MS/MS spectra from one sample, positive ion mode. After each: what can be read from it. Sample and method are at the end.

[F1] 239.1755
high, above 33% of base peak | 112.1120 [C7H14N+ (loss of C6H9NO2)]
mid, 8-33% | 100.1120 [C6H14N+ (loss of C7H9NO2)], 221.1650 [C13H21N2O+ (loss of H2O)], 239.1753 [C13H23N2O2+ precursor]
low, below 8% | 83.0857, 84.0809, 133.1012, 161.0962, 179.1060, 210.1488, 221.1171
-> C13H23N2O2+; most likely C13H22N2O2 as [M+H]+. No structure assigned. Confidence 0.87. tR 4.4 min.

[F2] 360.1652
high, above 33% of base peak | 219.1015 [C13H15O3+ (loss of C3H11NO5)], 247.0966 [C14H15O4+ (loss of C2H11NO4)], 265.1068 [C14H17O5+ (loss of C2H9NO3)], 279.1224 [C15H19O5+ (loss of CH7NO3)], 293.1015 [C15H17O6+ (loss of CH9NO2)], 297.1325 [C15H21O6+ (loss of CH5NO2)], 307.1170 [C16H19O6+ (loss of 2 H2O + NH3)], 325.1278 [C16H21O7+ (loss of H2O + NH3)], 343.1380 [C16H23O8+ (loss of NH3)]
mid, 8-33% | 161.0962 [C11H13O+ (loss of C5H13NO7)], 173.0960 [C12H13O+ (loss of C4H13NO7)], 177.0910 [C11H13O2+ (loss of C5H13NO6)], 191.1067 [C12H15O2+ (loss of C4H11NO6)], 201.0909 [C13H13O2+ (loss of C3H13NO6)], 203.1060 [C13H15O2+ (loss of C3H11NO6)], 205.0860, 205.1220 [C13H17O2+ (loss of C3H9NO6)], 233.1171 [C14H17O3+ (loss of C2H9NO5)], 237.1118 [C13H17O4+ (loss of C3H9NO4)], 251.0910 [C13H15O5+ (loss of C3H11NO3)], 251.1281 [C14H19O4+ (loss of C2H7NO4)], 261.1120 [C15H17O4+ (loss of CH9NO4)], 275.0913 [C15H15O5+ (loss of CH11NO3)], 283.1173 [C14H19O6+ (loss of C2H7NO2)], 289.1067 [C16H17O5+ (loss of H9NO3)], 297.0969 [C14H17O7+ (loss of C2H9NO)], 307.1533, 311.1113 [C15H19O7+ (loss of CH7NO)]
-> C16H26NO8+; most likely C16H22O8 as [M+NH4]+. No structure assigned. Confidence 0.99. tR 4.6 min.

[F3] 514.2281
high, above 33% of base peak | 95.0491 [C6H7O+], 109.0647 [C7H9O+], 167.0703 [C9H11O3+], 173.0961 [C12H13O+], 241.1227 [C16H17O2+], 269.1177 [C17H17O3+], 283.1325, 285.1119, 295.1327, 299.1272, 313.1432, 323.1271, 327.1236, 341.1382, 355.1554 [C21H23O5+ (loss of C3H13NO6)], 369.1323 [C21H21O6+ (loss of C3H15NO5)], 373.1213, 373.1667, 387.1423 [C21H23O7+ (loss of C3H13NO4)], 401.1598 [C22H25O7+ (loss of C2H11NO4)], 405.1551 [C21H25O8+ (loss of C3H11NO3)], 419.1750, 429.1491, 433.1929 [C19H31NO10+•], 447.1662 [C23H27O9+ (loss of CH9NO2)], 461.1771, 465.1842, 479.1903 [C24H31O10+ (loss of H2O + NH3)]
-> The ion is C24H36NO11+. Confidence 1.00. tR 6.4 min.

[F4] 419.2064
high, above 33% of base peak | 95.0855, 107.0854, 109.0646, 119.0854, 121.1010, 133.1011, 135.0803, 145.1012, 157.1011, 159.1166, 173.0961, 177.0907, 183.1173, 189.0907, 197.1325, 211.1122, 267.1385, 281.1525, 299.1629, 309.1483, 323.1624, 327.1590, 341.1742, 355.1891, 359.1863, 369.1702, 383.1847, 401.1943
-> Unknown. tR 8.3 min.

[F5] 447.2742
high, above 33% of base peak | 85.0650 [C5H9O+], 93.0700 [C7H9+], 95.0857 [C7H11+], 105.0700 [C8H9+], 107.0860 [C8H11+], 109.0650 [C7H9O+], 119.0856 [C9H11+], 121.1013 [C9H13+], 123.0803 [C8H11O+], 133.1016 [C10H13+], 135.0808 [C9H11O+], 135.1170 [C10H15+], 145.1011 [C11H13+], 149.0965 [C10H13O+], 157.1014 [C12H13+], 159.1172 [C12H15+], 161.0959 [C11H13O+], 171.1166 [C13H15+], 173.0961 [C12H13O+], 173.1324 [C13H17+], 175.1122 [C12H15O+], 183.1172 [C14H15+], 191.1067 [C12H15O2+], 201.1280 [C14H17O+], 351.1953 [C23H27O3+ (loss of C3H12O3)], 397.2006, 411.2537 [C26H35O4+ (loss of 2 H2O)], 415.1692
-> The ion is C26H39O6+. Confidence 0.98. tR 9.4 min.

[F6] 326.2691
high, above 33% of base peak | 168.1384 [C10H18NO+ (loss of C9H18O2)], 200.1645 [C11H22NO2+ (loss of C8H14O)], 326.2690 [C19H36NO3+ precursor]
mid, 8-33% | 109.1013 [C8H13+], 127.1117 [C8H15O+ (loss of C11H21NO2)], 184.1333 [C10H18NO2+ (loss of C9H18O)]
low, below 8% | 81.0701 [C6H9+], 83.0856, 93.0698, 95.0857, 105.0696, 107.0856, 121.1011, 123.1168 [C9H15+], 124.1121, 133.1013 [C10H13+ (loss of C9H23NO3)], 135.0802, 144.1381, 151.1114, 152.1069 [C9H14NO+ (loss of C10H22O2)], 170.1539, 179.1428 [C12H19O+ (loss of C7H17NO2)], 245.1899, 249.1490, 277.2152, 291.1949, 309.1689, 309.2416 [C19H33O3+ (loss of NH3)]
-> C19H36NO3+; most likely C19H35NO3 as [M+H]+. No structure assigned. Confidence 0.85. tR 9.5 min.

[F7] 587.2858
high, above 33% of base peak | 81.0337 [C5H5O+], 587.2846 [C32H43O10+ precursor]
mid, 8-33% | 111.0441 [C6H7O2+], 153.0547 [C8H9O3+], 189.0903 [C12H13O2+], 359.1495 [C20H23O6+]
low, below 8% | 79.0542, 83.0492, 97.0649, 107.0855 [C8H11+], 109.0648, 109.1017, 113.0598, 119.0857 [C9H11+], 133.0646 [C9H9O+], 133.1005, 149.0597, 161.0961, 163.0745, 173.0954, 175.1122, 201.0913 [C13H13O2+], 203.1051, 225.0918, 299.0916 [C17H15O5+], 353.1405, 465.1891, 499.2290
-> The ion is C32H43O10+. Confidence 0.99. tR 9.6 min.

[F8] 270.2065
high, above 33% of base peak | 81.0699 [C6H9+ (loss of C9H19NO3)], 95.0855 [C7H11+ (loss of C8H17NO3)], 107.0857 [C8H11+ (loss of C7H17NO3)], 121.1013 [C9H13+ (loss of C6H15NO3)], 163.1484 [C12H19+ (loss of C3H9NO3)], 173.1326 [C13H17+ (loss of C2H11NO3)], 181.1592 [C12H21O+ (loss of C3H7NO2)], 238.1802 [C14H24NO2+ (loss of CH4O)], 259.1908
mid, 8-33% | 83.0858 [C6H11+ (loss of C9H17NO3)], 88.0758 [C4H10NO+ (loss of C11H18O2)], 93.0697 [C7H9+ (loss of C8H19NO3)], 97.0651 [C6H9O+ (loss of C9H19NO2)], 97.1013 [C7H13+ (loss of C8H15NO3)], 103.0390 [C4H7O3+ (loss of C11H21N)], 109.1012 [C8H13+ (loss of C7H15NO3)], 111.0803 [C7H11O+ (loss of C8H17NO2)], 131.0859 [C10H11+ (loss of C5H17NO3)], 191.1436 [C13H19O+ (loss of C2H9NO2)], 210.1851 [C13H24NO+ (loss of C2H4O2)]
low, below 8% | 138.9408
-> The ion is C15H28NO3+. Confidence 0.91. tR 9.6 min.

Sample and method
Source given for the study: environmental samples
MS platform: Q Exactive
Method: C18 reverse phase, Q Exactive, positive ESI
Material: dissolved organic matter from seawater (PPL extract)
Extract: solid phase extraction (PPL), methanol
Data set: Lab ETNP 2017 and 2018
